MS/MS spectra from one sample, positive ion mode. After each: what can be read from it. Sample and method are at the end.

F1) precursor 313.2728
313.2727  100 C19H37O3+ (precursor)
109.1009  13 C8H13+
95.0853  23 C7H11+
91.0540  16 C7H7+
85.1009  26 C6H13+
83.0853  13 C6H11+
81.0697  16 C6H9+
71.0854  40 C5H11+
57.0700  49 C4H9+
57.0337  14 C3H5O+
Identity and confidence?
Composition C19H37O3+; not identified further. Class: Glycerolipids. Retention time: 422 s.

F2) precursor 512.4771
512.4769  74 C30H62N3O3+ (precursor)
326.3041  6 C20H40NO2+ (loss of C10H22N2O)
171.1569  5
170.1534  100 C10H20NO+
113.0957  5 C7H13O+
What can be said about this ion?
Ion formula probably C30H62N3O3+. Retention time: 423 s.

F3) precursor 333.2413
333.2409  45 C21H33O3+ (precursor)
199.1477  9 C15H19+ (loss of C6H14O3)
189.0906  12 C12H13O2+ (loss of C9H20O)
175.1112  8 C12H15O+ (loss of C9H18O2)
145.1008  10 C11H13+ (loss of C10H20O3)
123.1165  10
95.0853  10 C7H11+
83.0853  9 C6H11+
71.0490  100 C4H7O+
69.0698  18 C5H9+
What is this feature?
Composition C21H33O3+; not identified further. Retention time: 394 s.

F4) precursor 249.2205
249.2205  87 C17H29O+ (precursor)
109.1009  63 C8H13+ (loss of C9H16O)
97.1009  45 C7H13+ (loss of C10H16O)
95.0853  100 C7H11+ (loss of C10H18O)
83.0853  39 C6H11+ (loss of C11H18O)
81.0697  72 C6H9+ (loss of C11H20O)
81.0333  63 C5H5O+ (loss of C12H24)
69.0698  91 C5H9+ (loss of C12H20O)
57.0700  46 C4H9+ (loss of C13H20O)
55.0180  59 C3H3O+ (loss of C14H26)
Best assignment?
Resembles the [M+H-H2O]+ spectrum of FA 18:1 (m/z 265.2526); the precursor differs by -CH4. That gives C17H29O+. The scaffold is a hypothesis. Retention time: 409 s.

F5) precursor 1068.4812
431.1894  5 C20H31O10+
345.1533  11 C16H25O8+
327.1426  5 C16H23O7+
259.1170  11 C12H19O6+
241.1064  17 C12H17O5+
173.0804  9 C8H13O4+
156.0731  4
155.0698  100 C8H11O3+
87.0438  9 C4H7O2+
Annotation?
Likely formula C48H74O25 ([M+NH4]+, ion C48H78NO25+). Class: Carboxylic acids and derivatives. Retention time: 391 s.
Structure candidates for C48H74O25 [M+NH4]+, most likely first: CC(O)CC(=O)OC(C)CC(=O)OC(C)CC(=O)OC(C)CC(=O)OC(C)CC(=O)OC(C)CC(=O)OC(C)CC(=O)OC(C)CC(=O)OC(C)CC(=O)OC(C)CC(=O)OC(C)CC(=O)OC(C)CC(=O)O (in silico): 0.21 | not listed: 0.79

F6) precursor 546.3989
291.2310  27 C19H31O2+
247.2049  24 C17H27O+
177.1117  19
165.0905  23 C10H13O2+
133.0856  67
121.0645  32 C8H9O+
89.0594  100
85.1009  28 C6H13+
71.0854  44 C5H11+
57.0700  19 C4H9+
Best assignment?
Composition C29H56NO8+; not identified further. Class: Benzene and substituted derivatives. Retention time: 425 s.

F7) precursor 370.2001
370.1999  30 C22H28NO4+ (precursor)
353.1927  17
352.1895  100 C22H26NO3+ (loss of H2O)
308.2939  19
296.1272  24 C18H18NO3+ (loss of C4H10O)
282.1116  18 C17H16NO3+ (loss of C5H12O)
248.0547  47
230.0805  25 C13H12NO3+ (loss of C9H16O)
216.0650  50 C12H10NO3+ (loss of C10H18O)
204.0650  16 C11H10NO3+ (loss of C11H18O)
Identity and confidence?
Composition C22H28NO4+; not identified further. Retention time: 395 s.

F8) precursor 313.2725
313.2727  100 C19H37O3+ (precursor)
109.1010  8 C8H13+
95.0853  15 C7H11+
85.1010  18 C6H13+
83.0853  9 C6H11+
81.0697  10 C6H9+
71.0854  27 C5H11+
69.0698  6 C5H9+
57.0701  32 C4H9+
57.0337  7 C3H5O+
Identity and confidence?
Composition C19H37O3+; not identified further. Class: Glycerolipids. Retention time: 392 s.

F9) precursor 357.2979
265.2519  67 C18H33O+ (loss of C3H8O3)
247.2414  66 C18H31+ (loss of C3H10O4)
172.0600  98
135.1165  81 C10H15+
121.1009  100
109.1009  69 C8H13+
95.0853  95 C7H11+
83.0853  62 C6H11+
81.0697  84 C6H9+
69.0698  67 C5H9+
What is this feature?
[M+H]+ of MG 18:1, C21H40O4. Retention time: 418 s.

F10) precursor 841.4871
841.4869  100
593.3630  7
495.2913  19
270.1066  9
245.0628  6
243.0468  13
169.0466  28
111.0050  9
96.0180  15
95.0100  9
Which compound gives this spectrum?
Unknown. Retention time: 394 s.

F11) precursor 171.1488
171.1487  100 C9H19N2O+ (precursor)
142.1460  8
130.0496  14
111.0438  7
100.1118  30 C6H14N+ (loss of C3H5NO)
89.0707  69 C3H9N2O+ (loss of C6H10)
84.0442  12 C4H6NO+ (loss of C5H13N)
83.0853  15 C6H11+ (loss of C3H8N2O)
72.0442  41 C3H6NO+ (loss of C6H13N)
69.0699  7 C5H9+ (loss of C4H10N2O)
What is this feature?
Likely formula C9H18N2O ([M+H]+, ion C9H19N2O+). Retention time: 397 s.

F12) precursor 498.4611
498.4605  92 C29H60N3O3+ (precursor)
480.3657  3
326.3043  6 C20H40NO2+ (loss of C9H20N2O)
236.1485  16
170.1533  5 C10H20NO+
157.1414  5
156.1378  100 C9H18NO+
99.0802  3
Identity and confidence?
Likely formula C29H59N3O3 ([M+H]+, ion C29H60N3O3+). Retention time: 409 s.

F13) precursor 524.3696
524.3699  21 C26H55NO7P+ (precursor)
506.3587  6 C26H53NO6P+ (loss of H2O)
184.0728  100 C5H15NO4P+
182.1535  10 C11H20NO+
124.9994  6 C2H6O4P+
104.1067  80 C5H14NO+
86.0961  15 C5H12N+
60.0809  5 C3H10N+
Which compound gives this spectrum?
Fragments are those of a lysophosphatidylcholine. Mass fits LPC 18:0, C26H54NO7P, as [M+H]+. Retention time: 426 s.

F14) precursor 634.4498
291.2310  27 C19H31O2+ (piece *CCOCCOc1ccc(CCCCCCCCC)cc1)
247.2050  22 C17H27O+ (piece *CCOc1ccc(CCCCCCCCC)cc1)
177.1118  19 C8H17O4+ (piece *CCOCCOCCOCCO)
133.0856  67 C6H13O3+ (piece *CCOCCOCCO)
121.0645  18 C8H9O+
89.0594  100 C4H9O2+ (piece *CCOCCO)
87.0438  18 C4H7O2+
85.1009  25 C6H13+ (piece *CCCCCC)
71.0854  39 C5H11+ (piece *CCCCC)
57.0700  17 C4H9+ (piece *CCCC)
What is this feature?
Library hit: Nonoxynol-9; C33H60O10; [M+NH4]+; CCCCCCCCCc1ccc(OCCOCCOCCOCCOCCOCCOCCOCCOCCO)cc1. Regioisomers cannot be ruled out by MS2. Class: Benzenoids > Phenol ethers. Retention time: 424 s.

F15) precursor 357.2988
339.2882  79 C21H39O3+ (loss of H2O)
265.2519  100 C18H33O+ (loss of C3H8O3)
247.2413  92 C18H31+ (loss of C3H10O4)
135.1165  81 C10H15+
121.1008  97
109.1009  56 C8H13+
95.0853  87 C7H11+
83.0853  65 C6H11+
81.0697  79 C6H9+
69.0698  61 C5H9+
Which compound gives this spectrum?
C21H40O4, seen as [M+H]+: MG 18:1. Double-bond position and branching are not determined. Retention time: 394 s.

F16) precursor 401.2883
239.2363  100 C16H31O+ (loss of C6H10O5)
127.0386  43 C6H7O3+
109.1009  42 C8H13+
97.0282  90 C5H5O2+
95.0853  70 C7H11+
85.1009  39 C6H13+
83.0853  39 C6H11+
81.0697  45 C6H9+
71.0854  61 C5H11+
57.0700  78 C4H9+
What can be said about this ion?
Composition C22H41O6+; not identified further. Retention time: 400 s.

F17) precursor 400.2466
400.2432  30 C24H34NO4+ (precursor)
382.2346  24
201.1632  100 C15H21+ (loss of C9H13NO4)
200.0913  20
196.0964  43 C10H14NO3+
145.1008  39 C11H13+
107.0852  24 C8H11+
105.0696  29 C8H9+
95.0853  20 C7H11+
81.0697  22 C6H9+
What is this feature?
Formula C24H33NO4, ion [M+H]+. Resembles Altersetin (CC=CC=CC1C=CC2CC(C)CCC2C1(C)C(O)=C1C(=O)C(C(C)O)N=C1O) but not peak for peak; possibly an isomer. Could also be CC=CC=CC1C=CC2CC(C)CCC2C1(C)C(=O)c1c(O)[nH]c(C(C)O)c1O. Retention time: 434 s.

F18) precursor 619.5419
163.1475  45 C12H19+
161.1319  43 C12H17+
149.1320  63 C11H17+
135.1164  75 C10H15+
123.1164  50
121.1008  83
109.1009  97 C8H13+
107.0852  58 C8H11+
95.0852  100 C7H11+
81.0696  66 C6H9+
Identity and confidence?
The ion is best explained as C43H71O2+. Retention time: 408 s.

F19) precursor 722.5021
411.2589  27 C19H39O9+
326.2063  41
291.2310  25 C19H31O2+
227.1383  22
133.0856  67 C6H13O3+
102.0911  25
89.0594  100 C4H9O2+
87.0438  25 C4H7O2+
72.0806  37
71.0854  34 C5H11+
Identity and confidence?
Composition C37H72NO12+; not identified further. Class: Phenol ethers. Retention time: 423 s.

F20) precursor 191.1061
191.1060  100 C12H15O2+ (precursor)
174.0546  23
173.0954  2 C12H13O+ (loss of H2O)
147.0800  5 C10H11O+ (loss of C2H4O)
145.1009  2
136.0836  3
135.0801  55 C9H11O+ (loss of C3H4O)
121.1009  2
107.0489  11 C7H7O+ (loss of C5H8O)
57.0336  3 C3H5O+ (loss of C9H10O)
Identity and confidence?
Composition C12H15O2+; not identified further. Retention time: 404 s.

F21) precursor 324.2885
324.2884  25 C20H38NO2+ (precursor)
308.2652  5
307.2620  35 C20H35O2+ (loss of NH3)
123.1164  4
109.1009  7 C8H13+
95.0853  13 C7H11+
81.0697  14 C6H9+
69.0698  5 C5H9+
67.0542  10 C5H7+
62.0601  100 C2H8NO+
What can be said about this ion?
[M+H]+ of NAE 18:2, C20H37NO2. Retention time: 395 s.

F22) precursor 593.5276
163.1476  40 C12H19+
149.1320  58 C11H17+
135.1164  59 C10H15+
123.1165  44
121.1008  47
109.1009  87 C8H13+
107.0852  48 C8H11+
95.0853  100 C7H11+
85.0646  28 C5H9O+
81.0697  63 C6H9+
Annotation?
Ion formula probably C41H69O2+. Retention time: 433 s.

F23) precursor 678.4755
291.2309  29 C19H31O2+
247.2048  23 C17H27O+
177.1117  23 C8H17O4+
133.0855  73 C6H13O3+
121.0644  15 C8H9O+
89.0594  100 C4H9O2+
87.0438  23 C4H7O2+
85.1009  23 C6H13+
71.0854  38 C5H11+
57.0700  16 C4H9+
Annotation?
Composition C35H68NO11+; not identified further. Retention time: 424 s.

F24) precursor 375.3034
375.3024  100 C28H39+ (precursor)
251.1784  20 C19H23+ (loss of C9H16)
250.1703  20 C19H22+•
249.1631  33 C19H21+ (loss of C9H18)
235.1473  9 C18H19+ (loss of C10H20)
223.1474  8 C17H19+ (loss of C11H20)
209.1319  8 C16H17+ (loss of C12H22)
157.1007  12 C12H13+
83.0853  13 C6H11+
69.0698  46 C5H9+
Which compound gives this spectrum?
Composition C28H39+; not identified further. Retention time: 426 s.

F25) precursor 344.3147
327.3077  13
326.3042  100 C20H40NO2+ (loss of H2O)
308.2938  15 C20H38NO+ (loss of 2 H2O)
284.2939  24 C18H38NO+ (loss of C2H4O2)
266.2835  40 C18H36N+ (loss of C2H6O3)
109.1009  9 C8H13+
95.0853  19 C7H11+
81.0697  16 C6H9+
67.0542  13 C5H7+
60.0445  57 C2H6NO+
Which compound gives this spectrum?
[M+H]+ of Cer 20:0;O2, C20H41NO3. Retention time: 434 s.

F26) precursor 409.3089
409.3087  100 C28H41O2+ (precursor)
285.1831  13 C19H25O2+ (loss of C9H16)
284.1761  35 C19H24O2+•
283.1683  18 C19H23O2+ (loss of C9H18)
214.1067  17
147.1164  17 C11H15+
130.0496  17
109.1009  15 C8H13+
81.0697  13 C6H9+
69.0698  27 C5H9+
What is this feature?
Composition C28H41O2+; not identified further. This ion alone may not settle the call. Retention time: 397 s.

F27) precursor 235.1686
235.1686  100 C15H23O2+ (precursor)
217.0852  9
191.0696  3
189.0905  3
185.0592  2
179.1061  20 C11H15O2+ (loss of C4H8)
175.0748  3
161.0957  2 C11H13O+ (loss of C4H10O)
95.0852  1 C7H11+ (loss of C8H12O2)
57.0700  13 C4H9+ (loss of C11H14O2)
Annotation?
Likely formula C15H22O2 ([M+H]+, ion C15H23O2+). Retention time: 411 s.
Structure candidates for C15H22O2 [M+H]+, most likely first: 3,5-Ditert-butyl-4-hydroxybenzaldehyde, CC(C)(C)c1cc(C=O)cc(C(C)(C)C)c1O: 0.39 | 3,5-Di-tert-butylsalicylaldehyde, CC(C)(C)c1cc(C=O)c(O)c(C(C)(C)C)c1: 0.19 | 3,5-Di-tert-butylbenzoic acid, CC(C)(C)c1cc(C(=O)O)cc(C(C)(C)C)c1: 0.04 | not listed: 0.38

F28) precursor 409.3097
409.3100  100 C28H41O2+ (precursor)
363.2379  18
362.2353  43
285.1827  12
284.1761  41 C19H24O2+•
283.1684  19 C19H23O2+ (loss of C9H18)
214.1068  16
147.1164  14 C11H15+
83.0853  14 C6H11+
69.0698  44 C5H9+
Best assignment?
Composition C28H41O2+; not identified further. Retention time: 432 s.

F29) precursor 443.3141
359.2206  87 C22H31O4+ (loss of C6H12)
313.2153  43 C21H29O2+ (loss of C7H14O2)
301.1789  40 C19H25O3+ (loss of C9H18O)
283.1685  42 C19H23O2+ (loss of C9H20O2)
273.1479  66 C17H21O3+ (loss of C11H22O)
111.0802  100 C7H11O+
95.0853  63 C7H11+
83.0853  59 C6H11+
81.0697  38 C6H9+
69.0698  60 C5H9+
What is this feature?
Composition C28H43O4+; not identified further. Class: Steroids and steroid derivatives. Retention time: 392 s.

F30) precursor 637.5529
163.1475  47 C12H19+
149.1320  57 C11H17+
135.1164  74 C10H15+
133.1008  42 C10H13+
123.1164  48
121.1008  81
109.1009  98 C8H13+
107.0852  62 C8H11+
95.0852  100 C7H11+
81.0696  75 C6H9+
Which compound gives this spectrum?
C43H73O3+ fits the precursor and fragments; [M+H]+ of C43H72O3. Structure not assigned. Retention time: 405 s.

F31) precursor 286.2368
268.2992  29
137.1322  22 C10H17+ (loss of C6H15NO3)
113.0594  22
109.1010  13 C8H13+ (loss of C8H19NO3)
95.0853  25 C7H11+ (loss of C9H21NO3)
85.1010  14 C6H13+
81.0697  15 C6H9+
76.0392  100 C2H6NO2+
71.0854  22 C5H11+
57.0700  26 C4H9+
Identity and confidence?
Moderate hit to Gly-C14:0, CCCCCCCCCCCCCC(=O)NCC(=O)O; C16H31NO3 as [M+H]+. The formula is firmer than the structure. Branching and double-bond position are not determined by this spectrum. (Organic acids and derivatives > Carboxylic acids and derivatives). Retention time: 405 s.

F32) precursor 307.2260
307.2281  46 C19H31O3+ (precursor)
165.1270  61 C11H17O+ (loss of C8H14O2)
137.0594  100 C8H9O2+ (loss of C11H22O)
109.0645  72 C7H9O+ (loss of C12H22O2)
95.0853  22 C7H11+
95.0489  27 C6H7O+
83.0853  27 C6H11+
81.0697  40 C6H9+
81.0333  26 C5H5O+
67.0542  22 C5H7+
What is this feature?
Composition C19H31O3+; not identified further. Retention time: 396 s.

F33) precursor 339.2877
339.2881  100 C21H39O3+ (precursor)
121.1009  22
109.1010  22 C8H13+
97.1010  28 C7H13+
95.0853  40 C7H11+
83.0853  41 C6H11+
81.0697  35 C6H9+
69.0698  45 C5H9+
67.0542  24 C5H7+
55.0544  20 C4H7+
Which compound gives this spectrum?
Composition C21H39O3+; not identified further. Class: Glycerolipids. Retention time: 419 s.

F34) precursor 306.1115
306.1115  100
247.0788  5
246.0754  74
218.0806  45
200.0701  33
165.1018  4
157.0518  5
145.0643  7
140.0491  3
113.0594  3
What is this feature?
Not annotated. Retention time: 402 s.

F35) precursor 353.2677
353.2687  78 C21H37O4+ (precursor)
336.3250  58
183.1375  55 C11H19O2+ (loss of C10H18O2)
109.1009  59 C8H13+
95.0853  100 C7H11+
81.0697  83 C6H9+
71.0854  61 C5H11+
69.0698  56 C5H9+
67.0542  52 C5H7+
57.0700  47 C4H9+
Identity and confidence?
Composition C21H37O4+; not identified further. Retention time: 397 s.

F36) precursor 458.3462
441.3201  28 C25H45O6+ (loss of NH3)
315.1792  99 C16H27O6+ (loss of C9H21N)
209.1166  22 C12H17O3+
165.0906  56 C10H13O2+
133.0856  67
121.0645  73 C8H9O+
89.0595  100
85.1010  34 C6H13+
71.0854  58 C5H11+
57.0700  26 C4H9+
What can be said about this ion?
Composition C25H48NO6+; not identified further. Class: Benzene and substituted derivatives. Retention time: 427 s.

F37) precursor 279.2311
279.2310  38 C18H31O2+ (precursor)
173.1320  11
137.1322  18 C10H17+ (loss of C8H14O2)
123.1165  26
121.1009  11
109.1009  39 C8H13+ (loss of C10H18O2)
107.0853  11 C8H11+ (loss of C10H20O2)
95.0853  100 C7H11+ (loss of C11H20O2)
81.0697  100 C6H9+ (loss of C12H22O2)
67.0542  73 C5H7+
Identity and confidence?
Composition C18H31O2+; not identified further. Class: Fatty Acyls. Retention time: 391 s.

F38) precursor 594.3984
310.2083  9
309.2050  100 C18H29O4+
253.1427  14 C14H21O4+
235.1321  6 C14H19O3+
191.1061  9 C12H15O2+
175.1111  7 C12H15O+
173.0956  36 C12H13O+
135.0800  74 C9H11O+
101.0958  6 C6H13O+
101.0595  9 C5H9O2+
What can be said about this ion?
Likely formula C33H52O8 ([M+NH4]+, ion C33H56NO8+). Retention time: 429 s.
Structure candidates for C33H52O8 [M+NH4]+, most likely first: CCCCOCCOCC(O)COc1ccc(C(C)(C)c2ccc(OCC(O)COCCOCCCC)cc2)cc1 (in silico): 0.21 | not listed: 0.79

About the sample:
Organism: Alternaria
Mass spectrometer: Q Exactive
Run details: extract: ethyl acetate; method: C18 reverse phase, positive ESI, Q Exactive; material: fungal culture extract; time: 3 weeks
Title: Chemical and Genetic Fungal Diversity
